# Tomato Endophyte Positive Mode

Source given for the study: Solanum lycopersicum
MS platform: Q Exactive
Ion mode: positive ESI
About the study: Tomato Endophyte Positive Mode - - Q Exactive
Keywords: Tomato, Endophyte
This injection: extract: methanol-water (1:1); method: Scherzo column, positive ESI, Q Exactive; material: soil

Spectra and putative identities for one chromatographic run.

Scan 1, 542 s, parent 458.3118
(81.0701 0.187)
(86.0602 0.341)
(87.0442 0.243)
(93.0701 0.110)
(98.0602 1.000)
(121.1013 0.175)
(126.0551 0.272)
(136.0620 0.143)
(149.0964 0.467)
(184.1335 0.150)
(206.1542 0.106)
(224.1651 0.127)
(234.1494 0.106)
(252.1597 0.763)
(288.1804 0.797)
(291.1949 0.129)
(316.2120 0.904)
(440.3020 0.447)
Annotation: The ion is C24H44NO7+. Estimated probability 0.95.
Assigned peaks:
  440.3020 C24H42NO6+ loss of H2O
  316.2120 C16H30NO5+
  288.1804 C14H26NO5+
  252.1597 C14H22NO3+
  234.1494 C14H20NO2+
  224.1651 C13H22NO2+
  206.1542 C13H20NO+
  184.1335 C10H18NO2+
  149.0964 C10H13O+
  126.0551 C6H8NO2+
  121.1013 C9H13+
  98.0602 C5H8NO+
  93.0701 C7H9+
  87.0442 C4H7O2+
  86.0602 C4H8NO+
  81.0701 C6H9+

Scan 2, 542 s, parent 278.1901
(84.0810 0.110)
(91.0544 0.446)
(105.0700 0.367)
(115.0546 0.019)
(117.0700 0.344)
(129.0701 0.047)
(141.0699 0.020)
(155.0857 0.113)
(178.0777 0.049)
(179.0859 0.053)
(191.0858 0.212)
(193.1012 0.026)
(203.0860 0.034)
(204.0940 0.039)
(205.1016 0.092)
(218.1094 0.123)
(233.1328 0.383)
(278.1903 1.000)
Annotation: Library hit: Amitriptyline; C20H23N; [M+H]+; C(CCN(C)C)=C1c2ccccc2CCc2ccccc21.
Assigned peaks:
  278.1903 precursor
  233.1328 C18H17+ loss of C2H7N
  218.1094 C17H14+•
  205.1016 C16H13+ loss of C4H11N
  193.1012 C15H13+ loss of C5H11N
  191.0858 C15H11+ loss of C5H13N
  179.0859 C14H11+ loss of C6H13N
  178.0777 C14H10+•
  155.0857 C12H11+
  141.0699 C11H9+
  129.0701 C10H9+
  117.0700 C9H9+
  115.0546 C9H7+
  105.0700 C8H9+
  91.0544 C7H7+ benzyl/tropylium
  84.0810 C5H10N+

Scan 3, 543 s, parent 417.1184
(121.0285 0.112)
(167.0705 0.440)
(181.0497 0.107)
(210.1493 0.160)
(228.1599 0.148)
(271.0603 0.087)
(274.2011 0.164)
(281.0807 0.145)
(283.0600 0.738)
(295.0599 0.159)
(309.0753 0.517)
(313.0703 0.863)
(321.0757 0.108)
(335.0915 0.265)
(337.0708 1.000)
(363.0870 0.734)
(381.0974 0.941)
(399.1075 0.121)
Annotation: The ion is C21H21O9+. Estimated probability 1.00.
Assigned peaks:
  399.1075 C21H19O8+ loss of H2O
  381.0974 C21H17O7+ loss of 2 H2O
  363.0870 C21H15O6+ loss of 3 H2O
  337.0708 C19H13O6+ loss of C2H8O3
  335.0915 C20H15O5+ loss of CH6O4
  321.0757 C19H13O5+ loss of C2H8O4
  313.0703 C17H13O6+
  309.0753 C18H13O5+
  295.0599 C17H11O5+
  283.0600 C16H11O5+
  281.0807 C17H13O4+
  271.0603 C15H11O5+
  181.0497 C9H9O4+
  167.0705 C9H11O3+
  121.0285 C7H5O2+

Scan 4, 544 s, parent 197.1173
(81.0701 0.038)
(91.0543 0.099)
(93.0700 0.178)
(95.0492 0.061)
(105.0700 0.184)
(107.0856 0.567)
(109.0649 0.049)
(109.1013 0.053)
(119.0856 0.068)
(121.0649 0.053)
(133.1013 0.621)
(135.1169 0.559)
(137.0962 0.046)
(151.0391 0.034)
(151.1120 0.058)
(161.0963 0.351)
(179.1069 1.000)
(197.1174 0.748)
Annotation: [M+H]+, C11H16O3, CC1(C)CC(O)CC2(C)OC(=O)C=C12, Loliolide [level 2].
Assigned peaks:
  197.1174 precursor
  179.1069 C11H15O2+ loss of H2O
  161.0963 C11H13O+ loss of 2 H2O
  151.1120 C10H15O+ loss of CH2O2
  137.0962 C9H13O+ loss of C2H4O2
  135.1169 C10H15+ loss of CH2O3
  133.1013 C10H13+ loss of CH2O2 + H2O
  121.0649 C8H9O+ loss of C3H8O2
  119.0856 C9H11+ loss of C2H6O3
  109.1013 C8H13+ loss of C3H4O3
  109.0649 C7H9O+ loss of C4H8O2
  107.0856 C8H11+ loss of C3H6O3
  105.0700 C8H9+ loss of C3H8O3
  95.0492 C6H7O+
  93.0700 C7H9+
  91.0543 C7H7+
  81.0701 C6H9+

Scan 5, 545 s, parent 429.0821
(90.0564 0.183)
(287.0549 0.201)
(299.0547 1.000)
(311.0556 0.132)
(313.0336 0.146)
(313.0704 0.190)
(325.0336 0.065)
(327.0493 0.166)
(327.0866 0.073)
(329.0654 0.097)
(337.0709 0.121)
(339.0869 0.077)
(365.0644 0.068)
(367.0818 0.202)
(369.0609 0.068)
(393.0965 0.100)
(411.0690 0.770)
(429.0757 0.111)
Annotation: C21H17O10+; most likely C21H16O10 as [M+H]+. No structure assigned. Class: Flavonoids. Estimated probability 0.92.
Assigned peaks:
  369.0609 C19H13O8+ loss of C2H4O2
  367.0818 C20H15O7+ loss of CH2O3
  365.0644 C20H13O7+ loss of CH2O2 + H2O
  339.0869 C19H15O6+ loss of C2H2O4
  337.0709 C19H13O6+ loss of C2H4O4
  329.0654 C17H13O7+
  327.0866 C18H15O6+
  327.0493 C17H11O7+
  325.0336 C17H9O7+
  313.0704 C17H13O6+
  313.0336 C16H9O7+
  311.0556 C17H11O6+
  299.0547 C16H11O6+
  287.0549 C15H11O6+

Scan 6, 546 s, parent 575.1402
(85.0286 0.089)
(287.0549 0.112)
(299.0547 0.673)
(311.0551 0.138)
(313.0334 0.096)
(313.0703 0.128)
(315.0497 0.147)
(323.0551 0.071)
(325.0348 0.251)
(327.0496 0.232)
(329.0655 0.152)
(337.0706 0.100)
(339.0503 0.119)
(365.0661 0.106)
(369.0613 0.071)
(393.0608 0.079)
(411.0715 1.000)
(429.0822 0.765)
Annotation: C27H27O14+; most likely C27H26O14 as [M+H]+. No structure assigned. Estimated probability 0.98.
Assigned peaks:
  429.0822 C21H17O10+
  411.0715 C21H15O9+
  393.0608 C21H13O8+
  369.0613 C19H13O8+
  365.0661 C20H13O7+
  339.0503 C18H11O7+
  337.0706 C19H13O6+
  329.0655 C17H13O7+
  327.0496 C17H11O7+
  325.0348 C17H9O7+
  323.0551 C18H11O6+
  315.0497 C16H11O7+
  313.0703 C17H13O6+
  313.0334 C16H9O7+
  311.0551 C17H11O6+
  299.0547 C16H11O6+
  287.0549 C15H11O6+
  85.0286 C4H5O2+

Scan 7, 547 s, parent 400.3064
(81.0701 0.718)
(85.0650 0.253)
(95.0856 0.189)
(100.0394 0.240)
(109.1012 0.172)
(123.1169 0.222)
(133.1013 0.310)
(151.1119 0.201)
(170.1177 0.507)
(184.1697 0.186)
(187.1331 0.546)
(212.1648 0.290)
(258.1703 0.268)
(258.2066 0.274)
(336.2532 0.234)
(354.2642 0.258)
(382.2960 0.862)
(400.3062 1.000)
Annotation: C22H42NO5+; most likely C22H41NO5 as [M+H]+. No structure assigned. Estimated probability 0.77.
Assigned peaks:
  400.3062 precursor
  382.2960 C22H40NO4+ loss of H2O
  354.2642 C20H36NO4+ loss of C2H6O
  336.2532 C20H34NO3+ loss of C2H8O2
  258.2066 C14H28NO3+
  258.1703 C13H24NO4+
  212.1648 C12H22NO2+
  187.1331 C10H19O3+
  184.1697 C11H22NO+
  170.1177 C9H16NO2+
  151.1119 C10H15O+
  133.1013 C10H13+
  123.1169 C9H15+
  109.1012 C8H13+
  100.0394 C4H6NO2+
  95.0856 C7H11+
  85.0650 C5H9O+
  81.0701 C6H9+

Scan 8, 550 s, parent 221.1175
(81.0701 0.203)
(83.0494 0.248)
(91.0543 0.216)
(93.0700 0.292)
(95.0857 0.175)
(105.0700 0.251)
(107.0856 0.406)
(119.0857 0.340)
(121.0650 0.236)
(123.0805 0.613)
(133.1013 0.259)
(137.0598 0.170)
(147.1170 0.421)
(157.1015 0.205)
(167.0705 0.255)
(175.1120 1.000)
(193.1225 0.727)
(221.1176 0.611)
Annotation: C13H17O3+; most likely C13H16O3 as [M+H]+. No structure assigned. Estimated probability 0.76.
Assigned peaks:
  221.1176 precursor
  193.1225 C12H17O2+ loss of CO
  175.1120 C12H15O+ loss of CH2O2
  167.0705 C9H11O3+ loss of C4H6
  157.1015 C12H13+ loss of CH2O2 + H2O
  147.1170 C11H15+ loss of C2H2O3
  137.0598 C8H9O2+ loss of C5H8O
  133.1013 C10H13+ loss of C3H4O3
  123.0805 C8H11O+ loss of C5H6O2
  121.0650 C8H9O+
  119.0857 C9H11+
  107.0856 C8H11+
  105.0700 C8H9+
  95.0857 C7H11+
  93.0700 C7H9+
  91.0543 C7H7+
  83.0494 C5H7O+
  81.0701 C6H9+
